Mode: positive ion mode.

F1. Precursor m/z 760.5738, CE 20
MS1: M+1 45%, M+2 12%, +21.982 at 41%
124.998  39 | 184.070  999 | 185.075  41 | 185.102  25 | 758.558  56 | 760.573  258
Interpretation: Ion formula C42H83NO8P+; adduct and structure open. Class: Glycerophospholipids. Estimated probability 1.00. Observed at 694 s.

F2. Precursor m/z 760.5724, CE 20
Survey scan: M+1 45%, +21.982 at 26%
124.997  34 | 184.070  999 [C5H15NO4P+] | 185.073  92 | 758.562  52 | 760.573  284 [C42H83NO8P+ (precursor)]
Interpretation: Likely formula C42H82NO8P ([M+H]+, ion C42H83NO8P+). Estimated probability 0.96. Observed at 693 s.

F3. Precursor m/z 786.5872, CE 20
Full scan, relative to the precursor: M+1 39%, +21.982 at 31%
45.032  24 | 60.080  25 | 124.996  72 | 166.060  21 | 184.071  999 [C5H15NO4P+] | 185.074  127 | 186.076  37 | 316.096  22
317.147  23 | 451.218  22 | 784.572  35 | 784.633  25 | 786.584  151
Interpretation: Ion formula C44H85NO8P+; adduct and structure open. Class: Glycerophospholipids. Estimated probability 1.00. Observed at 688 s.

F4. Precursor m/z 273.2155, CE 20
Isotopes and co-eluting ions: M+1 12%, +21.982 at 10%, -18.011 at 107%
42.032  191 [C2H4N+] | 43.017  348 [C2H3O+] | 55.016  487 [C3H3O+] | 55.053  773 [C4H7+] | 57.068  426 | 67.052  313 | 79.054  999 [C6H7+] | 105.068  556 [C8H9+]
116.143  78 [C7H18N+] | 129.066  165 [C5H9N2O2+] | 141.068  165 [C11H9+] | 143.083  521 [C11H11+] | 147.116  339 [C11H15+] | 149.127  321 [C6H17N2O2+] | 171.114  313 [C8H15N2O2+] | 176.974  96
180.081  261 | 191.135  400 | 199.144  209 [C10H19N2O2+ (loss of C4H10O)] | 199.846  78 | 202.128  78 | 222.997  87 | 230.208  78 [C13H28NO2+ (loss of HNCO)] | 253.035  78
255.208  556 [C14H27N2O2+ (loss of H2O)] | 255.227  330 | 255.241  278 | 256.258  382 | 258.934  78 | 270.177  78 | 270.777  78
Interpretation: Level 4: C14H29N2O3+. Observed at 690 s.

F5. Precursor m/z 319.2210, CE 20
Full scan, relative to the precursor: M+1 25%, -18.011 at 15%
41.036  95 | 43.018  310 [C2H3O+] | 43.054  192 [C3H7+] | 53.037  168 [C4H5+] | 55.018  112 [C3H3O+] | 55.052  304 | 58.065  183 [C3H8N+] | 59.048  683 [C3H7O+]
82.074  198 | 91.872  163 | 95.082  133 | 105.067  207 [C3H9N2O2+] | 121.098  145 [C4H13N2O2+] | 123.114  204 | 123.137  136 | 125.095  154 [C8H13O+]
131.001  136 | 131.082  177 [C5H11N2O2+] | 145.100  316 [C11H13+] | 147.114  106 | 150.957  192 | 163.108  180 [C6H15N2O3+] | 165.123  334 [C6H17N2O3+] | 177.118  121
183.117  103 | 195.132  130 [C7H19N2O4+] | 201.890  100 | 215.176  168 [C11H23N2O2+] | 223.143  133 [C12H19N2O2+ (loss of C3H12O3)] | 255.190  115 | 255.205  207 [C14H27N2O2+ (loss of CH2O2 + H2O)] | 273.217  875 [C14H29N2O3+ (loss of CH2O2)]
275.223  121 | 283.198  98 [C15H27N2O3+ (loss of 2 H2O)] | 301.209  192 [C15H29N2O4+ (loss of H2O)] | 319.220  999 [C15H31N2O5+ (precursor)]
Interpretation: Precursor ion composition C15H31N2O5+; no structure assigned. Observed at 692 s.

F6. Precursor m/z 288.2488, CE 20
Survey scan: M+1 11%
41.039  54 [C3H5+] | 43.053  305 [C3H7+] | 44.049  208 [C2H6N+] | 44.057  65 | 45.032  268 [C2H5O+] | 56.040  19 | 56.050  68 [C3H6N+] | 57.069  364 [C4H9+]
67.055  74 [C5H7+] | 71.085  87 [C5H11+] | 72.088  88 | 74.059  181 [C3H8NO+] | 88.075  155 [C4H10NO+] | 102.053  77 [C4H8NO2+] | 105.065  26 | 120.063  135
164.151  59 | 190.085  67 | 205.158  77 | 242.245  750 [C15H32NO+ (loss of CH2O2)] | 243.248  99 | 244.252  53 | 270.236  172 | 288.250  999 [C16H34NO3+ (precursor)]
Interpretation: Likely formula C16H33NO3 ([M+H]+, ion C16H34NO3+). Class: Carboxylic acids and derivatives. Estimated probability 0.94. Observed at 681 s.
Possible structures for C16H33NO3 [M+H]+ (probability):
- 2-[dodecyl(2-hydroxyethyl)amino]acetic acid, CCCCCCCCCCCCN(CCO)CC(=O)O 50%
- something else 50%

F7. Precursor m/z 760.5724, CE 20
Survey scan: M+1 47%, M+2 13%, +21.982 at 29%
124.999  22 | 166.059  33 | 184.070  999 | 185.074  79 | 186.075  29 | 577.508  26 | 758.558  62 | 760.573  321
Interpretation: Ion formula C42H83NO8P+; adduct and structure open. Class: Glycerophospholipids. Estimated probability 1.00. Observed at 694 s.

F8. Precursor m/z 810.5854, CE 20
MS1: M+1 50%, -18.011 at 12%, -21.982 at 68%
86.093  39 | 124.998  147 [C2H6O4P+] | 146.980  47 | 175.091  45 | 184.070  999 | 184.092  34 | 185.074  26 | 396.111  26
416.850  36 | 425.099  33 | 511.209  20 | 605.536  22 | 628.530  35 | 749.494  26 | 808.572  36 | 808.615  23
810.587  195 [C46H85NO8P+ (precursor)]
Interpretation: Ion formula C46H85NO8P+; adduct and structure open. Class: Glycerophospholipids. Estimated probability 0.99. Observed at 696 s.

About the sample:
Source: Homo sapiens
MS platform: Bruker TIMS tof MS
Extract: untreated raw urine
Material: urine
Sample: chromatography: Reversed phase; Bruker Intensity Solo 1.8 C18-2 (2.1 × 100 mm 1.8 μm 90 Å); factor: Metabolite peak Area; sample source: Urine
Project: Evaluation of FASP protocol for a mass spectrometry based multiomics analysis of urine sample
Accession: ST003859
